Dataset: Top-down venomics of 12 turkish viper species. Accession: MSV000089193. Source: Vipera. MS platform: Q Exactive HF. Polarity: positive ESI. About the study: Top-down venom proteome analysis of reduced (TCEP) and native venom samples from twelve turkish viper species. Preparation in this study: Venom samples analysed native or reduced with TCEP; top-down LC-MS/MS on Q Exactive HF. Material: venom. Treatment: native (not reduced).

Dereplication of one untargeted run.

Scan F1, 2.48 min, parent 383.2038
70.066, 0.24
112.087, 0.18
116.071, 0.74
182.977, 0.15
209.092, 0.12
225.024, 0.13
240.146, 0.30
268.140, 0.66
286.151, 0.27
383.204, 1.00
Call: Likely formula C16H26N6O5 ([M+H]+, ion C16H27N6O5+). Likely class: Polypeptides.
Peak assignments: 383.204 C16H27N6O5+ precursor; 286.151 C11H20N5O4+ (C5H7NO lost); 268.140 C11H18N5O3+; 240.146 C10H18N5O2+; 209.092 C10H13N2O3+; 116.071 C5H10NO2+; 112.087 C5H10N3+; 70.066 C4H8N+

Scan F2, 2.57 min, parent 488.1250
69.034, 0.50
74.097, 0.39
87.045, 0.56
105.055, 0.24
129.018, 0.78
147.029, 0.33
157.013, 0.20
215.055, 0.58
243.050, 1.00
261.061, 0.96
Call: Ion formula C16H26NO16+; adduct and structure open. Likely class: Carboxylic acids and derivatives.
Peak assignments: 261.061 C10H13O8+; 243.050 C10H11O7+; 215.055 C9H11O6+; 157.013 C6H5O5+; 147.029 C5H7O5+; 129.018 C5H5O4+; 105.055 C4H9O3+; 87.045 C4H7O2+; 69.034 C4H5O+

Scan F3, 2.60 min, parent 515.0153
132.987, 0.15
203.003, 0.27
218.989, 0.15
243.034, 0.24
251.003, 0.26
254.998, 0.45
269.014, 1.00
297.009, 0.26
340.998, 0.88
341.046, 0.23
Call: Unknown.

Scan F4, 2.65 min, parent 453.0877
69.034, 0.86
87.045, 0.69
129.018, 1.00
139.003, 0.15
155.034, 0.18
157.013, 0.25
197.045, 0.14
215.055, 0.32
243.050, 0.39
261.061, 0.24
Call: Tentative composition C16H21O15+.
Peak assignments: 261.061 C10H13O8+; 243.050 C10H11O7+; 215.055 C9H11O6+; 197.045 C9H9O5+; 157.013 C6H5O5+; 155.034 C7H7O4+; 129.018 C5H5O4+; 87.045 C4H7O2+; 69.034 C4H5O+

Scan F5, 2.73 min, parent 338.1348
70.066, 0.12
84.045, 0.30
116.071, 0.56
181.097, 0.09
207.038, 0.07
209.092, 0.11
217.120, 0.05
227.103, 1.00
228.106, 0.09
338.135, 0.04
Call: Ion formula C15H20N3O6+; adduct and structure open.
Peak assignments: 338.135 C15H20N3O6+ precursor; 227.103 C10H15N2O4+; 217.120 C9H17N2O4+; 209.092 C10H13N2O3+; 181.097 C9H13N2O2+; 116.071 C5H10NO2+; 84.045 C4H6NO+; 70.066 C4H8N+

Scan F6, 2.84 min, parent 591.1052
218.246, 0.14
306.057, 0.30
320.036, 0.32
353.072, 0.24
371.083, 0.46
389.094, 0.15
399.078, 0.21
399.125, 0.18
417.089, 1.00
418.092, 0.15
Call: Unassigned.

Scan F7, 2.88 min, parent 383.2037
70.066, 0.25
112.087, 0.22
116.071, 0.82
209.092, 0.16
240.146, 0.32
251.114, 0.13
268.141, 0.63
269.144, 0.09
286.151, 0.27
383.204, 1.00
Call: Likely formula C16H26N6O5 ([M+H]+, ion C16H27N6O5+). Likely class: Polypeptides.
Peak assignments: 383.204 C16H27N6O5+ precursor; 286.151 C11H20N5O4+ (C5H7NO lost); 268.141 C11H18N5O3+; 251.114 C11H15N4O3+; 240.146 C10H18N5O2+; 209.092 C10H13N2O3+; 116.071 C5H10NO2+; 112.087 C5H10N3+; 70.066 C4H8N+

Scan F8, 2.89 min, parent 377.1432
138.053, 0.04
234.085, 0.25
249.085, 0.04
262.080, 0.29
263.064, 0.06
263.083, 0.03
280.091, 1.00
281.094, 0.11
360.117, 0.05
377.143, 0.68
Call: Likely formula C15H22N4O6 ([M+Na]+, ion C15H22N4NaO6+). Likely class: Polypeptides.
Possible structures for C15H22N4O6 [M+Na]+ (probability): NC(=O)CCC(NC(=O)C1CCC(=O)N1)C(=O)N1CCCC1C(=O)O (in silico) 19%; other 81%
Peak assignments: 377.143 C15H22N4NaO6+ precursor; 360.117 C15H19N3NaO6+ (NH3 lost); 280.091 C10H15N3NaO5+ (C5H7NO lost); 263.064 C10H12N2NaO5+; 262.080 C10H13N3NaO4+; 234.085 C9H13N3NaO3+; 138.053 C5H9NNaO2+

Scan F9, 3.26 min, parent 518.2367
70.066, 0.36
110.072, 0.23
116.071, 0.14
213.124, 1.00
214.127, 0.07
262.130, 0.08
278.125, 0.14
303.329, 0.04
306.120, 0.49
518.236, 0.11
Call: Likely formula C23H31N7O7 ([M+H]+, ion C23H32N7O7+). Likely class: Polypeptides.
Possible structures for C23H31N7O7 [M+H]+ (probability): O=C1CCC(C(=O)NCC(=O)NC(Cc2cnc[nH]2)C(=O)N2CCCC2C(=O)N2CCCC2C(=O)O)N1 (in silico) 14%; other 86%
Peak assignments: 518.236 C23H32N7O7+ precursor; 306.120 C13H16N5O4+; 213.124 C10H17N2O3+; 116.071 C5H10NO2+; 110.072 C5H8N3+; 70.066 C4H8N+

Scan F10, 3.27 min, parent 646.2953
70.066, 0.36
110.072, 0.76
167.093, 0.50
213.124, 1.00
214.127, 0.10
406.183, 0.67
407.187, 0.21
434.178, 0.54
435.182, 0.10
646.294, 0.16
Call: Likely formula C28H39N9O9 ([M+H]+, ion C28H40N9O9+). Likely class: Polypeptides.
Peak assignments: 646.294 C28H40N9O9+ precursor; 434.178 C18H24N7O6+; 213.124 C10H17N2O3+; 167.093 C7H11N4O+; 110.072 C5H8N3+; 70.066 C4H8N+

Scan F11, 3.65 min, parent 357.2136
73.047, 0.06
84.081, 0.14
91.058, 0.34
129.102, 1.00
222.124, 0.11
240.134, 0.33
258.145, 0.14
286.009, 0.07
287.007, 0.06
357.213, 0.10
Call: Ion formula C16H29N4O5+; adduct and structure open.
Possible structures (probability): Glu-Lys-Val, CC(C)C(NC(=O)C(CCCCN)NC(=O)C(N)CCC(=O)O)C(=O)O as [M+H-H2O]+ 17%; CC(C)C(NC(=O)C(CCCCN)NC(=O)C1CCC(=O)N1)C(=O)O as [M+H]+ (in silico) 11%; other 72%
Peak assignments: 357.213 C16H29N4O5+ precursor; 258.145 C11H20N3O4+ (C5H9NO lost); 240.134 C11H18N3O3+; 222.124 C11H16N3O2+; 129.102 C6H13N2O+; 84.081 C5H10N+

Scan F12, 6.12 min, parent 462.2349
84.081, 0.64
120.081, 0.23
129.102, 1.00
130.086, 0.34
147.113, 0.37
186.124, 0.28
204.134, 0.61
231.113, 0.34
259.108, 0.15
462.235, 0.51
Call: Likely formula C22H31N5O6 ([M+H]+, ion C22H32N5O6+). Likely class: Polypeptides.
Possible structures for C22H31N5O6 [M+H]+ (probability): NCCCCC(NC(=O)CNC(=O)C(Cc1ccccc1)NC(=O)C1CCC(=O)N1)C(=O)O (in silico) 12%; other 88%
Peak assignments: 462.235 C22H32N5O6+ precursor; 259.108 C14H15N2O3+; 231.113 C13H15N2O2+; 204.134 C8H18N3O3+; 186.124 C8H16N3O2+; 147.113 C6H15N2O2+; 130.086 C6H12NO2+; 129.102 C6H13N2O+; 120.081 C8H10N+; 84.081 C5H10N+

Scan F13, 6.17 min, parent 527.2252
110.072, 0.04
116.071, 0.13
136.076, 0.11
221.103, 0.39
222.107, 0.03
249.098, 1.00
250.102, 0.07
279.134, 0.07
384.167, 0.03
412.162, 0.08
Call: Likely formula C25H30N6O7 ([M+H]+, ion C25H31N6O7+). Likely class: Polypeptides.
Possible structures for C25H30N6O7 [M+H]+ (probability): O=C1CCC(C(=O)NC(Cc2cnc[nH]2)C(=O)NC(Cc2ccc(O)cc2)C(=O)N2CCCC2C(=O)O)N1 (in silico) 21%; other 79%
Peak assignments: 412.162 C20H22N5O5+; 279.134 C14H19N2O4+; 136.076 C8H10NO+; 116.071 C5H10NO2+; 110.072 C5H8N3+

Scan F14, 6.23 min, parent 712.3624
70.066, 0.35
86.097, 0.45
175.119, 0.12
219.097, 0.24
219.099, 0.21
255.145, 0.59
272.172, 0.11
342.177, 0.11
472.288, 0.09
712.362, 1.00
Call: Level 4: C39H46FN7O5 | [M+H]+.
Peak assignments: 712.362 C39H47FN7O5+ precursor; 342.177 C14H24N5O5+; 272.172 C11H22N5O3+; 255.145 C11H19N4O3+; 175.119 C6H15N4O2+; 86.097 C5H12N+; 70.066 C4H8N+

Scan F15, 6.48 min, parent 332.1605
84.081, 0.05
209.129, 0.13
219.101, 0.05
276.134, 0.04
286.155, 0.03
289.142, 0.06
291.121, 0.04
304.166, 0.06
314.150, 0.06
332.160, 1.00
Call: Likely formula C17H21N3O4 ([M+H]+, ion C17H22N3O4+).
Peak assignments: 332.160 C17H22N3O4+ precursor; 314.150 C17H20N3O3+ (H2O lost); 304.166 C16H22N3O3+ (CO lost); 291.121 C14H17N3O4+•; 289.142 C15H19N3O3+•; 286.155 C16H20N3O2+ (CH2O2 lost); 276.134 C14H18N3O3+ (C3H4O lost); 219.101 C11H13N3O2+•; 209.129 C11H17N2O2+; 84.081 C5H10N+

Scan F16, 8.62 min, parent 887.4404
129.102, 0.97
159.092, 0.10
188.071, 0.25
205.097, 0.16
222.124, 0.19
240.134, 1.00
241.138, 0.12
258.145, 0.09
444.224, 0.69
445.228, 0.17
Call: Ion formula C44H59N10O10+; adduct and structure open. Likely class: Carboxylic acids and derivatives.
Peak assignments: 258.145 C11H20N3O4+; 240.134 C11H18N3O3+; 222.124 C11H16N3O2+; 205.097 C11H13N2O2+; 188.071 C11H10NO2+; 159.092 C10H11N2+; 129.102 C6H13N2O+

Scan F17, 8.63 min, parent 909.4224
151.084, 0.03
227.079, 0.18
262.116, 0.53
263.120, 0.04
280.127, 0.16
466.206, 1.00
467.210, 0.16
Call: Ion formula C44H58N10NaO10+; adduct and structure open. Likely class: Carboxylic acids and derivatives.

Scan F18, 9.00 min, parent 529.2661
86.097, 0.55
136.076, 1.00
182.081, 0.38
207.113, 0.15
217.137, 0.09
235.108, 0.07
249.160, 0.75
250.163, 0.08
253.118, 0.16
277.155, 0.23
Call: Likely formula C27H36N4O7 ([M+H]+, ion C27H37N4O7+). Likely class: Polypeptides.
Peak assignments: 277.155 C15H21N2O3+; 253.118 C12H17N2O4+; 249.160 C14H21N2O2+; 235.108 C12H15N2O3+; 207.113 C11H15N2O2+; 182.081 C9H12NO3+; 136.076 C8H10NO+; 86.097 C5H12N+

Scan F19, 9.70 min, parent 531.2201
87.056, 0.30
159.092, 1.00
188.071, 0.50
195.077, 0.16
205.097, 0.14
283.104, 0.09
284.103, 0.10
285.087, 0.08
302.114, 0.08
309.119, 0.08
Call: Likely formula C24H30N6O8 ([M+H]+, ion C24H31N6O8+).
Possible structures for C24H30N6O8 [M+H]+ (probability): CC(O)C(NC(=O)C1CCC(=O)N1)C(=O)NC(CC(N)=O)C(=O)NC(Cc1c[nH]c2ccccc12)C(=O)O (in silico) 17%; other 83%
Peak assignments: 309.119 C13H17N4O5+; 302.114 C15H16N3O4+; 285.087 C15H13N2O4+; 284.103 C15H14N3O3+; 283.104 C11H15N4O5+; 205.097 C11H13N2O2+; 195.077 C9H11N2O3+; 188.071 C11H10NO2+; 159.092 C10H11N2+; 87.056 C3H7N2O+

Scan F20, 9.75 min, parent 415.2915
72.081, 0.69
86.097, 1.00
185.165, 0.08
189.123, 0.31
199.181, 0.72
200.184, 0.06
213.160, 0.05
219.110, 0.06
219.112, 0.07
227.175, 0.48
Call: Likely formula C20H38N4O5 ([M+H]+, ion C20H39N4O5+).
Peak assignments: 227.175 C12H23N2O2+; 219.110 C7H15N4O4+; 213.160 C11H21N2O2+; 199.181 C11H23N2O+; 189.123 C8H17N2O3+; 185.165 C10H21N2O+; 86.097 C5H12N+; 72.081 C4H10N+

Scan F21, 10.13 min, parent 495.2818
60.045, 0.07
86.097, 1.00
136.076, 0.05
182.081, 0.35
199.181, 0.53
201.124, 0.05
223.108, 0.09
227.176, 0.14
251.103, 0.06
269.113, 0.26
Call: Likely formula C24H38N4O7 ([M+H]+, ion C24H39N4O7+). Likely class: Polypeptides.
Peak assignments: 269.113 C12H17N2O5+; 251.103 C12H15N2O4+; 227.176 C12H23N2O2+; 223.108 C11H15N2O3+; 201.124 C9H17N2O3+; 199.181 C11H23N2O+; 182.081 C9H12NO3+; 136.076 C8H10NO+; 86.097 C5H12N+; 60.045 C2H6NO+

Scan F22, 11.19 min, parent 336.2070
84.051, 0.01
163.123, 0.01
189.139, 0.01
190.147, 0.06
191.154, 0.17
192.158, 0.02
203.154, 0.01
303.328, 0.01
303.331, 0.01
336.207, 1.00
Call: Likely formula C21H25N3O ([M+H]+, ion C21H26N3O+).
Peak assignments: 336.207 C21H26N3O+ precursor; 191.154 C12H19N2+; 190.147 C12H18N2+•; 189.139 C12H17N2+; 163.123 C10H15N2+

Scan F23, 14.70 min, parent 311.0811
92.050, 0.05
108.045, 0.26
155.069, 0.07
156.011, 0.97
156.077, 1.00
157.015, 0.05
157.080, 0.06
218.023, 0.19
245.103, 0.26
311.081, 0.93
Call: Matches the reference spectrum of Sulfadimethoxine. Formula C12H14N4O4S, ion [M+H]+, structure COc1cc(NS(=O)(=O)c2ccc(N)cc2)nc(OC)n1. Compound class: Benzenoids / Benzene and substituted derivatives.
Peak assignments: 311.081 C12H15N4O4S+ precursor; 245.103 C12H13N4O2+ (H2O2S lost); 218.023 C6H8N3O4S+ (piece *S(=O)(=O)Nc1cc(OC)nc(OC)n1); 156.077 C6H10N3O2+ (piece *Nc1cc(OC)nc(OC)n1); 156.011 C6H6NO2S+ (piece *S(=O)(=O)c1ccc(N)cc1); 108.045 C6H6NO+; 92.050 C6H6N+ (piece *c1ccc(N)cc1)

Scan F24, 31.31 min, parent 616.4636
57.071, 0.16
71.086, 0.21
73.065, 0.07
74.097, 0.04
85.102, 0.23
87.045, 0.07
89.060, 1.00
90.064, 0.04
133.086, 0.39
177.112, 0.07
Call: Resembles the [M+NH4]+ spectrum of Polidocanol (CCCCCCCCCCCCOCCOCCOCCOCCOCCOCCOCCOCCOCCO, m/z 600.4681); the precursor differs by +O. Likely C30H62O11, observed as [M+NH4]+. Suggests an extra oxygen (hydroxylated or oxidized form). The link is tentative.
Peak assignments: 177.112 C8H17O4+; 133.086 C6H13O3+; 89.060 C4H9O2+; 87.045 C4H7O2+; 85.102 C6H13+; 73.065 C4H9O+; 71.086 C5H11+; 57.071 C4H9+

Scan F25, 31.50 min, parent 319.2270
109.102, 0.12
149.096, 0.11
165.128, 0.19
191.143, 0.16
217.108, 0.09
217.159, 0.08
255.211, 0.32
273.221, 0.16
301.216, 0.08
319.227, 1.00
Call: Likely formula C20H30O3 ([M+H]+, ion C20H31O3+). Likely class: Prenol lipids.
Peak assignments: 319.227 C20H31O3+ precursor; 301.216 C20H29O2+ (H2O lost); 273.221 C19H29O+ (CH2O2 lost); 255.211 C19H27+ (CH2O2 + H2O lost); 217.159 C15H21O+; 191.143 C13H19O+; 165.128 C11H17O+; 149.096 C10H13O+; 109.102 C8H13+

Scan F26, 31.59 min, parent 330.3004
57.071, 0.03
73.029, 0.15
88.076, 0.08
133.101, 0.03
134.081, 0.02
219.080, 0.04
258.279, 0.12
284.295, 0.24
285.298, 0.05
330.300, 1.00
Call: Ion formula C19H40NO3+; adduct and structure open.
Peak assignments: 330.300 C19H40NO3+ precursor; 284.295 C18H38NO+ (CH2O2 lost); 258.279 C16H36NO+ (C3H4O2 lost); 134.081 C5H12NO3+; 133.101 C10H13+; 88.076 C4H10NO+; 73.029 C3H5O2+; 57.071 C4H9+

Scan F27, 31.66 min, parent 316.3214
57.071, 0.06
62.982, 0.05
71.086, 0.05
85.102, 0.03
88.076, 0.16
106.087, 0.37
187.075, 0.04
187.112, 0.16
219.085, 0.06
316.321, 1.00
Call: Ion formula C19H42NO2+; adduct and structure open.
Peak assignments: 316.321 C19H42NO2+ precursor; 85.102 C6H13+; 71.086 C5H11+; 57.071 C4H9+

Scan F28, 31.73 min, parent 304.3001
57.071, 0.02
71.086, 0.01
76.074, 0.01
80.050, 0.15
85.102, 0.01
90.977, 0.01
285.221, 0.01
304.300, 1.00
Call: Ion formula C21H38N+; adduct and structure open. Likely class: Pyridines and derivatives.
Peak assignments: 304.300 C21H38N+ precursor; 85.102 C6H13+; 80.050 C5H6N+; 71.086 C5H11+; 57.071 C4H9+

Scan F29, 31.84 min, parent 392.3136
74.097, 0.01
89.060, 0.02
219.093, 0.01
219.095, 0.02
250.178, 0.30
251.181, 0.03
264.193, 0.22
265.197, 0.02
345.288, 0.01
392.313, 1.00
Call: Not annotated.

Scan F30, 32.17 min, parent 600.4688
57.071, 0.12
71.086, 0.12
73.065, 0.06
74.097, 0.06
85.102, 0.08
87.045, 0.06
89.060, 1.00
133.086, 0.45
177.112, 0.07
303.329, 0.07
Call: Ion formula C30H66NO10+; adduct and structure open. Likely class: Organooxygen compounds.
Peak assignments: 177.112 C8H17O4+; 133.086 C6H13O3+; 89.060 C4H9O2+; 87.045 C4H7O2+; 85.102 C6H13+; 73.065 C4H9O+; 71.086 C5H11+; 57.071 C4H9+

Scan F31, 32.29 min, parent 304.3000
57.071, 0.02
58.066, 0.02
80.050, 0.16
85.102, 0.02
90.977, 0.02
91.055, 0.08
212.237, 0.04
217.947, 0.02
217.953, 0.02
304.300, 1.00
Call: Ion formula C21H38N+; adduct and structure open.
Possible structures for C21H38N [M]+ (probability): Cetylpyridinium, CCCCCCCCCCCCCCCC[n+]1ccccc1 6%; Benzododecinium, CCCCCCCCCCCC[N+](C)(C)Cc1ccccc1 5%; other 89%
Peak assignments: 304.300 C21H38N+ precursor; 212.237 C14H30N+ (C7H8 lost); 91.055 C7H7+; 85.102 C6H13+; 80.050 C5H6N+; 58.066 C3H8N+; 57.071 C4H9+

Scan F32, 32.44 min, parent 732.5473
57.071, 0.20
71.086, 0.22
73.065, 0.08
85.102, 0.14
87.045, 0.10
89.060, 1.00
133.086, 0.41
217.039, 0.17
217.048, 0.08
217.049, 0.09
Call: Likely formula C36H74O13 ([M+NH4]+, ion C36H78NO13+). Likely class: Organooxygen compounds.
Possible structures for C36H74O13 [M+NH4]+ (probability): CCCCCCCCCCCCOCCOCCOCCOCCOCCOCCOCCOCCOCCOCCOCCOCCO 55%; other 45%
Peak assignments: 133.086 C6H13O3+; 89.060 C4H9O2+; 87.045 C4H7O2+; 85.102 C6H13+; 73.065 C4H9O+; 71.086 C5H11+; 57.071 C4H9+

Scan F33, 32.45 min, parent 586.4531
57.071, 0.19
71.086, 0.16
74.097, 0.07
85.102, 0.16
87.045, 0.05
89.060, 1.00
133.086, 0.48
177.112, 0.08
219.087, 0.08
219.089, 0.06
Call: Ion formula C29H64NO10+; adduct and structure open. Likely class: Organooxygen compounds.
Peak assignments: 219.087 C9H15O6+; 177.112 C8H17O4+; 133.086 C6H13O3+; 89.060 C4H9O2+; 87.045 C4H7O2+; 85.102 C6H13+; 71.086 C5H11+; 57.071 C4H9+

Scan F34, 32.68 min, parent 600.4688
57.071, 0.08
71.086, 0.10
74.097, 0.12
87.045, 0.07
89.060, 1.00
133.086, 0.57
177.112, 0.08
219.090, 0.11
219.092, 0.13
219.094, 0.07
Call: Ion formula C30H66NO10+; adduct and structure open. Likely class: Organooxygen compounds.
Peak assignments: 177.112 C8H17O4+; 133.086 C6H13O3+; 89.060 C4H9O2+; 87.045 C4H7O2+; 71.086 C5H11+; 57.071 C4H9+

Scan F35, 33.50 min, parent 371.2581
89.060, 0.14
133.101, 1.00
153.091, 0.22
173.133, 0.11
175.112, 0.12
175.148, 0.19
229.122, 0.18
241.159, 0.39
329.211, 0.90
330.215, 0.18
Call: Ion formula C24H35O3+; adduct and structure open.
Peak assignments: 329.211 C21H29O3+ (C3H6 lost); 241.159 C17H21O+; 229.122 C15H17O2+; 175.148 C13H19+; 175.112 C12H15O+; 173.133 C13H17+; 153.091 C9H13O2+; 133.101 C10H13+

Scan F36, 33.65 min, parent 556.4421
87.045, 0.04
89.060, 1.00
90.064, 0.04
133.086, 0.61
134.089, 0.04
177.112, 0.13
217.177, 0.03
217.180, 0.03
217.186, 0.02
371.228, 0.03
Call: Likely formula C28H58O9 ([M+NH4]+, ion C28H62NO9+). Likely class: Organooxygen compounds.
Possible structures for C28H58O9 [M+NH4]+ (probability): Octaethylene glycol monododecyl ether, CCCCCCCCCCCCOCCOCCOCCOCCOCCOCCOCCOCCO 61%; other 39%
Peak assignments: 177.112 C8H17O4+; 133.086 C6H13O3+; 89.060 C4H9O2+; 87.045 C4H7O2+

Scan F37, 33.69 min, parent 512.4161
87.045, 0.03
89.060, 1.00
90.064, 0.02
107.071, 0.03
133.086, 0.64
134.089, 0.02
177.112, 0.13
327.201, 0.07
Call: Likely formula C26H54O8 ([M+NH4]+, ion C26H58NO8+). Likely class: Organooxygen compounds.
Possible structures for C26H54O8 [M+NH4]+ (probability): Dodecylheptaglycol, CCCCCCCCCCCCOCCOCCOCCOCCOCCOCCOCCO 25%; CCCCCCCCCCC(C)OCCOCCOCCOCCOCCOCCOCCO (in silico) 4%; other 71%
Peak assignments: 327.201 C14H31O8+; 177.112 C8H17O4+; 133.086 C6H13O3+; 89.060 C4H9O2+

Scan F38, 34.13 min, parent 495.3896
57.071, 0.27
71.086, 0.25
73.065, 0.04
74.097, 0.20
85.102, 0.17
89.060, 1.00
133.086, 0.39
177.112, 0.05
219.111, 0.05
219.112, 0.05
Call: Ion formula C26H55O8+; adduct and structure open. Likely class: Organooxygen compounds.
Peak assignments: 177.112 C8H17O4+; 133.086 C6H13O3+; 89.060 C4H9O2+; 85.102 C6H13+; 73.065 C4H9O+; 71.086 C5H11+; 57.071 C4H9+
